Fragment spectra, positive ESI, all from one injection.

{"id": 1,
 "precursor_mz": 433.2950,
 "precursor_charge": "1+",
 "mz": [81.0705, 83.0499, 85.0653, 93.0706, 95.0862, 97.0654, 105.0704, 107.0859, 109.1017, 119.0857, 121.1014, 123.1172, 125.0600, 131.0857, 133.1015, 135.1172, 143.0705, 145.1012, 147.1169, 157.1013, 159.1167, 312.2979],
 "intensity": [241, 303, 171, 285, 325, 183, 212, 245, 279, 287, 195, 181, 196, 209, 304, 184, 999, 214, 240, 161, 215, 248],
 "ann": ["C6H9+", "C5H7O+", "C5H9O+", "C7H9+", "C7H11+", "C6H9O+", "C8H9+", "C8H11+", "C8H13+", "C9H11+", "C9H13+", "C9H15+", "C7H9O2+", "C10H11+", "", "C10H15+", "C7H11O3+", "", "C11H15+", "C12H13+", "C12H15+", ""]}
Result: Ion formula C26H41O5+; adduct and structure open. Confidence 1.00. Retention 647 s.

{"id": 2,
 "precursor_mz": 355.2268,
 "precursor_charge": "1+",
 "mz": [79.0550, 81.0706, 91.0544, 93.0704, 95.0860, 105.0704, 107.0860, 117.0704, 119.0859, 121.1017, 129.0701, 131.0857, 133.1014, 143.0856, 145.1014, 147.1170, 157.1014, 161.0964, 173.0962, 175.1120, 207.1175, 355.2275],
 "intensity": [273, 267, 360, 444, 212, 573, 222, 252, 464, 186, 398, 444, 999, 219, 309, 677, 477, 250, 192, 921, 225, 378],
 "ann": ["C6H7+", "C6H9+", "C7H7+", "C7H9+", "C7H11+", "C8H9+", "C8H11+", "C9H9+", "C9H11+", "C9H13+", "C10H9+", "C10H11+", "", "C11H11+", "", "C11H15+", "C12H13+", "C11H13O+", "C12H13O+", "C12H15O+", "C16H15+", "C23H31O3+ (precursor)"]}
Result: Ion formula C23H31O3+; adduct and structure open. Confidence 1.00. Retention 642 s.

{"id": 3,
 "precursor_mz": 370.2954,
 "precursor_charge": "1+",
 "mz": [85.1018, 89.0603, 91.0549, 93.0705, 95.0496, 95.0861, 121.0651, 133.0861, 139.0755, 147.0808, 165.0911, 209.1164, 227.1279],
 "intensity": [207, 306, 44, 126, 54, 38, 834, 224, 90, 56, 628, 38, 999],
 "ann": ["C6H13+", "", "C7H7+", "C7H9+", "C6H7O+", "", "C8H9O+", "", "C8H11O2+", "C10H11O+", "C10H13O2+", "", "C12H19O4+"]}
Result: C21H40NO4+; most likely C21H36O4 as [M+NH4]+. No structure assigned. Likely class: Phenol ethers. Confidence 0.98. Retention 643 s.
Chance of each structure for C21H36O4 [M+NH4]+: CCCCCCC(C)(C)c1ccc(OCCOCCOCCO)cc1, p=29% | other, p=71%

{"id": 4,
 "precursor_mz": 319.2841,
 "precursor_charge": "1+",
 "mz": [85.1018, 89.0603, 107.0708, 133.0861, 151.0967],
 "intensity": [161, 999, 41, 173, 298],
 "ann": ["C6H13+", "", "C4H11O3+", "", "C6H15O4+"]}
Result: Neutral formula C18H38O4 ([M+H]+); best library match Triethylene Glycol Monododecyl Ether, SMILES CCCCCCCCCCCCOCCOCCOCCO. Chain isomers are possible. Retention 654 s.

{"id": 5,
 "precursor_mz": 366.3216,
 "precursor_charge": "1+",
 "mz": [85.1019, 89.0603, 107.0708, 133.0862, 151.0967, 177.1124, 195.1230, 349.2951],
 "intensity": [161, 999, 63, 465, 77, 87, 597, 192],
 "ann": ["C6H13+", "", "C4H11O3+", "", "C6H15O4+", "", "C8H19O5+", "C19H41O5+ (loss of NH3)"]}
Result: C19H44NO5+; most likely C19H40O5 as [M+NH4]+. No structure assigned. Likely class: Organooxygen compounds. Confidence 0.99. Retention 637 s.
Chance of each structure for C19H40O5 [M+NH4]+: 2-[2-[2-(2-undecoxyethoxy)ethoxy]ethoxy]ethanol, CCCCCCCCCCCOCCOCCOCCOCCO, p=49% | other, p=51%

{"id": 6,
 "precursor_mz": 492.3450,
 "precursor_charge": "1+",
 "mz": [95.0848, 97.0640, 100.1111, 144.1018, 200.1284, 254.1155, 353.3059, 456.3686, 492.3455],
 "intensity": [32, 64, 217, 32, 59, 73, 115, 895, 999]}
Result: Not annotated. Retention 647 s.

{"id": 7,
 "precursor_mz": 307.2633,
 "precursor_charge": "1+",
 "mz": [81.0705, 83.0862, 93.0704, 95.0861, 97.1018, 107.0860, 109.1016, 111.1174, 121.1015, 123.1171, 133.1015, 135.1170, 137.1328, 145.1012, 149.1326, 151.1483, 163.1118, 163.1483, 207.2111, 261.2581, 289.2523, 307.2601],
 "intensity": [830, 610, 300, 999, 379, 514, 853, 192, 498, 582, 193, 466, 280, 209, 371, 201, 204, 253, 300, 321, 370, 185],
 "ann": ["C6H9+", "C6H11+", "C7H9+", "C7H11+", "C7H13+", "C8H11+", "C8H13+", "C8H15+", "C9H13+", "C9H15+", "", "C10H15+", "C10H17+", "", "C11H17+", "C11H19+", "C11H15O+", "C12H19+", "C15H27+", "C19H33+ (loss of CH2O2)", "", ""]}
Result: C20H35O2+; most likely C20H34O2 as [M+H]+. No structure assigned. Confidence 0.79. Retention 657 s.

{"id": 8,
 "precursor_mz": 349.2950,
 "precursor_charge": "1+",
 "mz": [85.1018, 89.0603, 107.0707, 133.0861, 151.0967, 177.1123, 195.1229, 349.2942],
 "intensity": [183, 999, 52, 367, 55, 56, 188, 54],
 "ann": ["C6H13+", "", "C4H11O3+", "", "C6H15O4+", "", "C8H19O5+", "C19H41O5+ (precursor)"]}
Result: Ion formula C19H41O5+; adduct and structure open. Likely class: Organooxygen compounds. Confidence 1.00. Retention 638 s.

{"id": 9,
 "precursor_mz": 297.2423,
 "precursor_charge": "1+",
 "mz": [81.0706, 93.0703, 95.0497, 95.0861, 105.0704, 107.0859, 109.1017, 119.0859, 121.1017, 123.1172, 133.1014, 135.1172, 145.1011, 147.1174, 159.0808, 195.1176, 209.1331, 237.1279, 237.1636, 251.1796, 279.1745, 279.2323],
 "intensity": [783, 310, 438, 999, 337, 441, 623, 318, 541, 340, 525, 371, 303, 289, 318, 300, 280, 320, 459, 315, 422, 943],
 "ann": ["C6H9+", "C7H9+", "C6H7O+", "C7H11+", "C8H9+", "C8H11+", "C8H13+", "C9H11+", "C9H13+", "C9H15+", "", "C10H15+", "", "C11H15+", "", "", "", "", "", "", "", "C18H31O2+ (loss of H2O)"]}
Result: Ion formula C18H33O3+; adduct and structure open. Confidence 1.00. Retention 632 s.

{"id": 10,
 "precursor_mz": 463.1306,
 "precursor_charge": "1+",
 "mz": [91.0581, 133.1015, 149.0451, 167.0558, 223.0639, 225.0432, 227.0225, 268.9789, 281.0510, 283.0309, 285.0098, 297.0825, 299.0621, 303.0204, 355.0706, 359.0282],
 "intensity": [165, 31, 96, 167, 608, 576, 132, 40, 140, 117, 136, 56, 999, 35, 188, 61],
 "ann": ["C4H11S+", "", "", "", "", "", "", "", "C16H11NO2S+•", "C15H9NO3S+•", "", "C20H10FN2+", "C16H13NO3S+•", "C15H6F3N2S+", "C19H10F3N2O2+", ""]}
Result: C23H25F3N2O5S, [M+H-2H2O]+, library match (level 2). SMILES FC(F)(F)Oc1ccc(N2CC(C)N(S(=O)(=O)c3cccc4c3CC(C(=O)O)C4)C(C)C2)cc1. Retention 653 s.

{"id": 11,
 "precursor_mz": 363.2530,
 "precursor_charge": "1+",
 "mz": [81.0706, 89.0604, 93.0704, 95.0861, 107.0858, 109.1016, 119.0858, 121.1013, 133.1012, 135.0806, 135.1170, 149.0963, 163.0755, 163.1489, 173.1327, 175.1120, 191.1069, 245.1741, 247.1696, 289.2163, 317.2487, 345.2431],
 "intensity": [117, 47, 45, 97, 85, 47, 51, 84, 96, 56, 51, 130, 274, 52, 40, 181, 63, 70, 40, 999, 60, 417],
 "ann": ["C6H9+", "", "C7H9+", "C7H11+", "C8H11+", "C8H13+", "C9H11+", "C9H13+", "", "C9H11O+", "C10H15+", "C10H13O+", "C10H11O2+", "C12H19+", "C13H17+", "C12H15O+", "C12H15O2+", "", "C16H23O2+", "C19H29O2+ (loss of C3H6O2)", "C21H33O2+ (loss of CH2O2)", "C22H33O3+ (loss of H2O)"]}
Result: Ion formula C22H35O4+; adduct and structure open. Confidence 0.99. Retention 659 s.

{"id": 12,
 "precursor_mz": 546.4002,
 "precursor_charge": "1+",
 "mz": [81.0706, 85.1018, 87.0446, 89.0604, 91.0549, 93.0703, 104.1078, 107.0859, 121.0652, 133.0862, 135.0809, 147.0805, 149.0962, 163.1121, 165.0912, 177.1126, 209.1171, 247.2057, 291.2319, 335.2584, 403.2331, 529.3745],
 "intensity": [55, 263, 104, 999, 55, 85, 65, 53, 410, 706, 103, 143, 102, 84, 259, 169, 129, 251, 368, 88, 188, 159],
 "ann": ["C6H9+", "C6H13+", "C4H7O2+", "", "C7H7+", "C7H9+", "", "C8H11+", "C8H9O+", "", "C9H11O+", "C10H11O+", "C10H13O+", "C11H15O+", "C10H13O2+", "", "C12H17O3+", "C17H27O+", "C19H31O2+", "", "C20H35O8+", "C29H53O8+ (loss of NH3)"]}
Result: Ion formula C29H56NO8+; adduct and structure open. Confidence 1.00. Retention 641 s.

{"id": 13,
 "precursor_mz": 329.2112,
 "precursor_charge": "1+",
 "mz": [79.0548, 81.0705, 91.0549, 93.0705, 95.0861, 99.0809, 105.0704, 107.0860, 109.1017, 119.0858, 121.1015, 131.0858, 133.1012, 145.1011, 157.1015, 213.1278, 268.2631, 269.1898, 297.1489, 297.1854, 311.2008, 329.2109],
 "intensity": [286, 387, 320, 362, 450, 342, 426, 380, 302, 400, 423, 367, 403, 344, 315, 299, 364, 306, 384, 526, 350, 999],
 "ann": ["C6H7+", "C6H9+", "C7H7+", "C7H9+", "C7H11+", "C6H11O+", "C8H9+", "C8H11+", "C8H13+", "C9H11+", "C9H13+", "C10H11+", "", "", "C12H13+", "C15H17O+", "", "", "", "C20H25O2+ (loss of CH4O)", "C21H27O2+ (loss of H2O)", "C21H29O3+ (precursor)"]}
Result: Ion formula C21H29O3+; adduct and structure open. Confidence 1.00. Retention 628 s.

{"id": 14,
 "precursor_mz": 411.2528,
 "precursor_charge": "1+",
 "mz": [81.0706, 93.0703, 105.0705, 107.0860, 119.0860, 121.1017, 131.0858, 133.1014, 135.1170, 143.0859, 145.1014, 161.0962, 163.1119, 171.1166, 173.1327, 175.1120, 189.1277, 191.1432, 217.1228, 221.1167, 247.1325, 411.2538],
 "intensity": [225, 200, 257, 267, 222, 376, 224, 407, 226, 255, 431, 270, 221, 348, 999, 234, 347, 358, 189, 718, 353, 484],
 "ann": ["C6H9+", "C7H9+", "C8H9+", "C8H11+", "C9H11+", "C9H13+", "C10H11+", "", "C10H15+", "C11H11+", "", "C11H13O+", "C11H15O+", "C13H15+", "C13H17+", "C12H15O+", "C13H17O+", "C13H19O+", "C14H17O2+", "", "", "C26H35O4+ (precursor)"]}
Result: Ion formula C26H35O4+; adduct and structure open. Confidence 0.94. Retention 631 s.

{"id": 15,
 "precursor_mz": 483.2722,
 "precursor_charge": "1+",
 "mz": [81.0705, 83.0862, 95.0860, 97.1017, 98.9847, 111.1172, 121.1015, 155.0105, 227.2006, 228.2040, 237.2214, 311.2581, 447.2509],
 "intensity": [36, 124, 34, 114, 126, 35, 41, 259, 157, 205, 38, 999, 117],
 "ann": ["", "C6H11+", "", "C7H13+", "H4O4P+", "", "C9H13+", "C3H8O5P+", "C14H27O2+", "", "", "C19H35O3+", "C22H40O7P+ (loss of 2 H2O)"]}
Result: C22H44O9P+; most likely C22H43O9P as [M+H]+. No structure assigned. Likely class: Glycerophospholipids. Confidence 0.98. Retention 636 s.

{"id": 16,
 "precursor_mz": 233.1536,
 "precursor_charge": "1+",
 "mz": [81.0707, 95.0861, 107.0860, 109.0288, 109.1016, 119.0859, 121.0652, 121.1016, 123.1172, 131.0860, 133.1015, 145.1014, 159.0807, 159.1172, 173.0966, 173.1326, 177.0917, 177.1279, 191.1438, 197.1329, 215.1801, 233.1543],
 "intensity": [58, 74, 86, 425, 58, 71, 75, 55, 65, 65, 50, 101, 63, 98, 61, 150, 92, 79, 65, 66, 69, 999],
 "ann": ["C6H9+", "C7H11+", "C8H11+", "C6H5O2+", "C8H13+", "C9H11+", "C8H9O+", "C9H13+", "C9H15+", "C10H11+", "", "", "C11H11O+ (loss of C4H10O)", "C12H15+ (loss of C3H6O2)", "C12H13O+ (loss of C3H8O)", "C13H17+ (loss of C2H4O2)", "C11H13O2+ (loss of C4H8)", "C12H17O+ (loss of C3H4O)", "C13H19O+ (loss of C2H2O)", "C15H17+ (loss of 2 H2O)", "", "C15H21O2+ (precursor)"]}
Result: Ion formula C15H21O2+; adduct and structure open. Confidence 1.00. Retention 629 s.

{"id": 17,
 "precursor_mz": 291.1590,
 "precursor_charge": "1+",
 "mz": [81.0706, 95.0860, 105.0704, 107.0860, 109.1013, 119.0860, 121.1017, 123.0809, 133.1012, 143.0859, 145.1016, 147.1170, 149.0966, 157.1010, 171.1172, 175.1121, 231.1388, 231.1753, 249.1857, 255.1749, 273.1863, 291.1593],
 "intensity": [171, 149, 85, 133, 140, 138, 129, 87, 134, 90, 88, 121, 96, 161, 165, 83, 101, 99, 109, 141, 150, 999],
 "ann": ["C6H9+", "C7H11+", "C8H9+", "C8H11+", "C8H13+", "C9H11+", "C9H13+", "C8H11O+", "", "C11H11+", "", "C11H15+", "C10H13O+", "C12H13+", "C13H15+", "C12H15O+", "C15H19O2+ (loss of C2H4O2)", "", "", "", "", "C17H23O4+ (precursor)"]}
Result: Ion formula C17H23O4+; adduct and structure open. Confidence 0.91. Retention 631 s.

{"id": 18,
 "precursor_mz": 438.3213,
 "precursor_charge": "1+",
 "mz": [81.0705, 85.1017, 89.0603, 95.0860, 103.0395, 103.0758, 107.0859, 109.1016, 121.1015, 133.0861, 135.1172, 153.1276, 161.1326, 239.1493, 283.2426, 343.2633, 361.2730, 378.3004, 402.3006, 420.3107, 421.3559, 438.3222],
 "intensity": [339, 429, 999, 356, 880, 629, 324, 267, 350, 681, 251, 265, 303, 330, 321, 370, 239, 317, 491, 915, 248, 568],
 "ann": ["C6H9+", "C6H13+", "", "C7H11+", "C4H7O3+", "C5H11O2+", "C8H11+", "C8H13+", "C9H13+", "", "C10H15+", "C10H17O+", "C12H17+", "", "", "C23H35O2+ (loss of C2H9NO3)", "", "C23H40NO3+ (loss of C2H4O2)", "C25H40NO3+ (loss of 2 H2O)", "", "", "C25H44NO5+ (precursor)"]}
Result: Ion formula C25H44NO5+; adduct and structure open. Confidence 0.97. Retention 648 s.

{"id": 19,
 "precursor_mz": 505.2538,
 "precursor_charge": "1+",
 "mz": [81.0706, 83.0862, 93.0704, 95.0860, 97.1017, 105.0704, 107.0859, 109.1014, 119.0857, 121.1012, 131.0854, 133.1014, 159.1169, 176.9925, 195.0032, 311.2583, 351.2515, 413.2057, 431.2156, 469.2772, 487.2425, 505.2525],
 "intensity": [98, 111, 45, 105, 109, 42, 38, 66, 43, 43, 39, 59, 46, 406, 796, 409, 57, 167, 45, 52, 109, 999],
 "ann": ["C6H9+", "C6H11+", "C7H9+", "C7H11+", "C7H13+", "C8H9+", "C8H11+", "C8H13+", "C9H11+", "C9H13+", "C10H11+", "", "C12H15+", "C3H7NaO5P+", "C3H9NaO6P+", "C19H35O3+", "C19H36NaO4+", "", "", "", "", "C22H43NaO9P+ (precursor)"]}
Result: [M+Na]+ of LPG 16:1, C22H43O9P. Confidence 0.94. Retention 637 s.

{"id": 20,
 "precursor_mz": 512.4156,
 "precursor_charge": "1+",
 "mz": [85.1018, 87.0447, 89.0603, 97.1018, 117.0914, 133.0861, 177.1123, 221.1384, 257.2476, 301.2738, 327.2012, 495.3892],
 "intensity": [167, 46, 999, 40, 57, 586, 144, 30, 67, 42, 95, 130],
 "ann": ["C6H13+", "C4H7O2+", "C4H9O2+", "C7H13+", "C6H13O2+", "", "C8H17O4+", "C10H21O5+", "C16H33O2+", "", "", ""]}
Result: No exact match. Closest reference: Polidocanol, CCCCCCCCCCCCOCCOCCOCCOCCOCCOCCOCCOCCOCCO ([M+NH4]+ 600.4681), shifted by -88.0524 (-C4H8O2). That gives C26H54O8 ([M+NH4]+). Treat the relationship as a lead only. Retention 652 s.

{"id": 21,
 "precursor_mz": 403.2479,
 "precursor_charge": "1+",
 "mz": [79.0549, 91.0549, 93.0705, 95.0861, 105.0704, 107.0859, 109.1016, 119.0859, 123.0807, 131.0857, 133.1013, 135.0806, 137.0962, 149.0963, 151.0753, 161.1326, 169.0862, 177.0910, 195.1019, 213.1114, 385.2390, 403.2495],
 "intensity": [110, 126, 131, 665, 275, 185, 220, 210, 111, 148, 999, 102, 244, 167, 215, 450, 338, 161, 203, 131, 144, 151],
 "ann": ["C6H7+", "C7H7+", "C7H9+", "C7H11+", "C8H9+", "C8H11+", "C8H13+", "C9H11+", "C8H11O+", "C10H11+", "", "C9H11O+", "C9H13O+", "C10H13O+", "C9H11O2+", "C12H17+", "C9H13O3+", "C11H13O2+", "C11H15O3+", "", "C24H33O4+ (loss of H2O)", "C24H35O5+ (precursor)"]}
Result: Ion formula C24H35O5+; adduct and structure open. Confidence 1.00. Retention 629 s.

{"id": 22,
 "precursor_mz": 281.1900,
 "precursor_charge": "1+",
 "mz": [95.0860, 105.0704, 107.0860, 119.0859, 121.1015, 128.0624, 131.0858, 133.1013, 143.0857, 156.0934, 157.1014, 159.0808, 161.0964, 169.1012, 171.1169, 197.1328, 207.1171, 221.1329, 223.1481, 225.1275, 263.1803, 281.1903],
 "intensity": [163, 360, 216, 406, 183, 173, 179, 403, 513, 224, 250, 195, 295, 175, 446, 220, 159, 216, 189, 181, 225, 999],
 "ann": ["C7H11+", "C8H9+", "C8H11+", "C9H11+", "C9H13+", "C10H8+•", "C10H11+", "", "C11H11+", "C12H12+•", "C12H13+", "C11H11O+", "C11H13O+", "C13H13+", "C13H15+", "C15H17+ (loss of C5H8O)", "C16H15+ (loss of C4H10O)", "C17H17+ (loss of C3H8O)", "C17H19+ (loss of C3H6O)", "C16H17O+ (loss of C4H8)", "C20H23+ (loss of H2O)", "C20H25O+ (precursor)"]}
Result: Ion formula C20H25O+; adduct and structure open. Confidence 1.00. Retention 646 s.

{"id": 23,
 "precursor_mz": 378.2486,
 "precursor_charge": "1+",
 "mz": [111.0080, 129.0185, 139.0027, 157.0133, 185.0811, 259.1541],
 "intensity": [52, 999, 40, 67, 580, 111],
 "ann": ["C5H3O3+", "C5H5O4+", "", "C6H5O5+", "C9H13O4+", "C13H23O5+"]}
Result: Level 2: Tributyl citrate | C18H32O7 | [M+NH4]+ | CCCCOC(=O)CC(O)(CC(=O)OCCCC)C(=O)OCCCC. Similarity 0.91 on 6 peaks. Retention 632 s.

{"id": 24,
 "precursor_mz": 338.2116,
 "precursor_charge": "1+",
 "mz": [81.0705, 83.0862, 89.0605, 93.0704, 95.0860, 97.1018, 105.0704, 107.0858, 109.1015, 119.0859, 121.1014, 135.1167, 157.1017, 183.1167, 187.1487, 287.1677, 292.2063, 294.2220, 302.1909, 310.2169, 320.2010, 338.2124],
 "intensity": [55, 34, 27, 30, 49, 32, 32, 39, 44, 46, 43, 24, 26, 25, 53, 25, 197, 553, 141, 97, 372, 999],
 "ann": ["C6H9+", "C6H11+", "", "C7H9+", "C7H11+", "C7H13+", "C8H9+", "C8H11+", "C8H13+", "C9H11+", "C9H13+", "C10H15+", "C12H13+", "C14H15+", "C14H19+", "", "C21H26N+ (loss of CH2O2)", "C21H28N+ (loss of CO2)", "C22H24N+ (loss of 2 H2O)", "C21H28NO+ (loss of CO)", "C22H26NO+ (loss of H2O)", "C22H28NO2+ (precursor)"]}
Result: Ion formula C22H28NO2+; adduct and structure open. Confidence 1.00. Retention 644 s.

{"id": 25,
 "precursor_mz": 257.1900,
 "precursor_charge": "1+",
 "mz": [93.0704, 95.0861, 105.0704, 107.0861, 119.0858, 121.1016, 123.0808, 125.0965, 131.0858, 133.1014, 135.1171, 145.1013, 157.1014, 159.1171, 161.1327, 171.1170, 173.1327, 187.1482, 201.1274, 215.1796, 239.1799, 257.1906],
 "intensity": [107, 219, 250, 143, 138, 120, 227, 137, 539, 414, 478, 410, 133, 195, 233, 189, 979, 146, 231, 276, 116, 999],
 "ann": ["C7H9+", "C7H11+", "C8H9+", "C8H11+", "C9H11+", "C9H13+", "C8H11O+", "C8H13O+", "C10H11+", "", "C10H15+", "", "C12H13+", "C12H15+ (loss of C6H10O)", "C12H17+ (loss of C6H8O)", "C13H15+ (loss of C5H10O)", "C13H17+ (loss of C5H8O)", "C14H19+ (loss of C4H6O)", "C14H17O+ (loss of C4H8)", "C16H23+ (loss of C2H2O)", "C18H23+ (loss of H2O)", "C18H25O+ (precursor)"]}
Result: Ion formula C18H25O+; adduct and structure open. Confidence 1.00. Retention 641 s.

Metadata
MS platform: Q Exactive
Study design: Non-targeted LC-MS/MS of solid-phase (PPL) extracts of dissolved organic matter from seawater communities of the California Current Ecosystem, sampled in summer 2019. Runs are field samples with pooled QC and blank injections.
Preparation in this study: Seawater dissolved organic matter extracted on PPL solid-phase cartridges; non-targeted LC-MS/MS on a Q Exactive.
Sample metadata: run type: pooled QC
Data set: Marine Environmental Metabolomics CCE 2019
